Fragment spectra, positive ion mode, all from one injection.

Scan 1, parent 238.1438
high: 220.133 [C13H18NO2+ (loss of H2O)],238.144 [precursor]
mid: 192.138 [C12H18NO+ (loss of CH2O2)]
low: 86.117,109.943,179.780
Annotation: Likely formula C13H19NO3 ([M+H]+, ion C13H20NO3+). tR 2.7 min.

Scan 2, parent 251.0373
high: 156.995 [C6H5O3S+ (loss of C6H6O)],251.037 [precursor]
mid: 109.028 [C6H5O2+],111.044 [C6H7O2+],121.040
low: 65.039 [C5H5+]
Annotation: Putatively Bisphenol S (C12H10O4S, [M+H]+): O=S(=O)(c1ccc(O)cc1)c1ccc(O)cc1 A positional isomer or stereoisomer could give the same spectrum. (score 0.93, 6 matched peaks). tR 3.4 min.

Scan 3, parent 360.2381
high: 146.118 [C7H16NO2+],360.238 [precursor]
mid: 102.091 [C5H12NO+],123.117 [C9H15+]
low: 81.070 [C6H9+],84.081 [C5H10N+],106.086 [C4H12NO2+],159.066 [C7H11O4+]
Annotation: Ion formula C18H34NO6+; adduct and structure open. tR 2.5 min.

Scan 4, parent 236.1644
high: 236.165 [precursor]
mid: 102.055 [C4H8NO2+],218.154 [C14H20NO+ (loss of H2O)]
low: 86.097 [C5H12N+],124.094,172.952,190.160 [C13H20N+ (loss of CH2O2)],190.963,212.938
Annotation: Ion formula C14H22NO2+; adduct and structure open. tR 2.8 min.
Chance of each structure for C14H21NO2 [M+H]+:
- N,O-Didesmethyltramadol, CNCC1CCCCC1(O)c1cccc(O)c1 (21%)
- none of these (79%)

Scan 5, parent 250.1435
high: 232.133 [C14H18NO2+ (loss of H2O)]
mid: 204.138 [C13H18NO+ (loss of CH2O2)],250.143 [precursor]
low: 100.122,181.897,232.169
Annotation: Ion formula C14H20NO3+; adduct and structure open. tR 3.8 min.

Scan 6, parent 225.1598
high: 84.081 [C5H10N+],180.138 [C11H18NO+ (loss of CH3NO)],225.160 [precursor]
mid: 96.081 [C6H10N+],130.086 [C6H12NO2+ (loss of C6H9N)],162.128 [C11H16N+ (loss of CH5NO2)]
low: 86.096 [C5H12N+],93.070,108.081,124.982,142.059,164.143,165.054,179.154,181.141
Annotation: Ion formula C12H21N2O2+; adduct and structure open. Likely class: Carboxylic acids and derivatives. tR 2.5 min.

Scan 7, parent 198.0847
high: 138.052 [C5H9NNaO2+ (loss of CH4N2O)],153.064 [C5H10N2NaO2+ (loss of CH3NO)],181.058 [C6H10N2NaO3+ (loss of NH3)],198.085 [precursor]
mid: 80.948,110.071,155.079 [C5H12N2NaO2+ (loss of HNCO)]
low: 56.965,69.045,78.046,82.945,84.960,95.060,137.068 [C5H10N2NaO+ (loss of CH3NO2)],143.082,152.071,152.082,156.077,179.090,179.991,180.075,193.001
Annotation: C6H13N3O3, [M+Na]+: Citrulline or an isomer (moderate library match). NC(=O)NCCCC(N)C(=O)O. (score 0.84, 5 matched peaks). tR 0.4 min.

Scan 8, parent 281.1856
high: 69.045 [C3H5N2+],281.185 [precursor]
low: 96.080 [C6H10N+],140.033 [C6H6NO3+],162.128 [C11H16N+],186.903,194.214,263.176 [C15H23N2O2+ (loss of H2O)]
Annotation: Likely formula C15H24N2O3 ([M+H]+, ion C15H25N2O3+). tR 2.8 min.

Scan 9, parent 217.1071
high: 155.070 [C8H11O3+ (loss of C2H6O2)],217.107 [precursor]
mid: 83.049 [C5H7O+],87.044 [C4H7O2+],111.044 [C6H7O2+],129.055 [C6H9O3+ (loss of C4H8O2)],173.081 [C8H13O4+ (loss of C2H4O)]
low: 55.055 [C4H7+],59.050,85.065,89.023 [C3H5O3+],100.040,101.060 [C5H9O2+],102.055,117.051,143.081,172.028,199.097,209.172
Annotation: Likely formula C10H16O5 ([M+H]+, ion C10H17O5+). tR 2.8 min.
Chance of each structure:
- Lactone G (AA-DEG), O=C1CCCCC(=O)OCCOCCO1 as [M+H]+ (30%)
- bis(2-hydroxyethyl) hexanedioate, O=C(CCCCC(=O)OCCO)OCCO as [M+H-H2O]+ (14%)
- none of these (56%)

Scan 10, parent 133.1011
high: 105.070 [C8H9+ (loss of C2H4)],133.101 [precursor]
mid: 91.054 [C7H7+ (loss of C3H6)],92.900
low: 72.937,73.938,74.931,74.938,90.948,92.948,106.073,131.085
Annotation: Ion formula C10H13+; adduct and structure open. tR 3.7 min.

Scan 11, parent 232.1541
high: 85.028 [C4H5O2+]
mid: 173.081 [C8H13O4+ (loss of C3H9N)],232.154 [precursor]
low: 60.081 [C3H10N+]
Annotation: [M]+ of CAR 4:0, C11H22NO4; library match, given at the level the spectrum supports. The spectrum gives chain length, not branching or attachment site. tR 0.6 min.

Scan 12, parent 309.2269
high: 59.050 [C3H7O+]
mid: 117.091 [C6H13O2+]
low: 57.034 [C3H5O+],68.022,235.904,249.121
Annotation: Likely formula C15H32O6 ([M+H]+, ion C15H33O6+). tR 3.4 min.
Chance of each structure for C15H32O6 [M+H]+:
- PPG (5), CC(O)COC(C)COC(C)COC(C)COC(C)CO (28%)
- CC(O)COCC(C)OC(C)COCC(C)OC(C)CO (8%)
- CC(O)COC(C)COCC(C)OCC(C)OCC(C)O (4%)
- OCCCOCCCOCCCOCCCOCCCO (3%)
- none of these (57%)

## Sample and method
Organism: Rattus norvegicus
Acquired on: Q Exactive
Preparation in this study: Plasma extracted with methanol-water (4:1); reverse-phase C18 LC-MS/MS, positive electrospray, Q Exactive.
Sample: time: day 60; light cycle: circadian disruption; strain: Sprague-Dawley; treatment: control diet; latitude and longitude as deposited: 40.10 N, 102.50 W; extract: methanol-water (4:1); method: C18 reverse phase, positive mode, Q Exactive; material: blood plasma
Title: ONR Primary - Rat - plasma
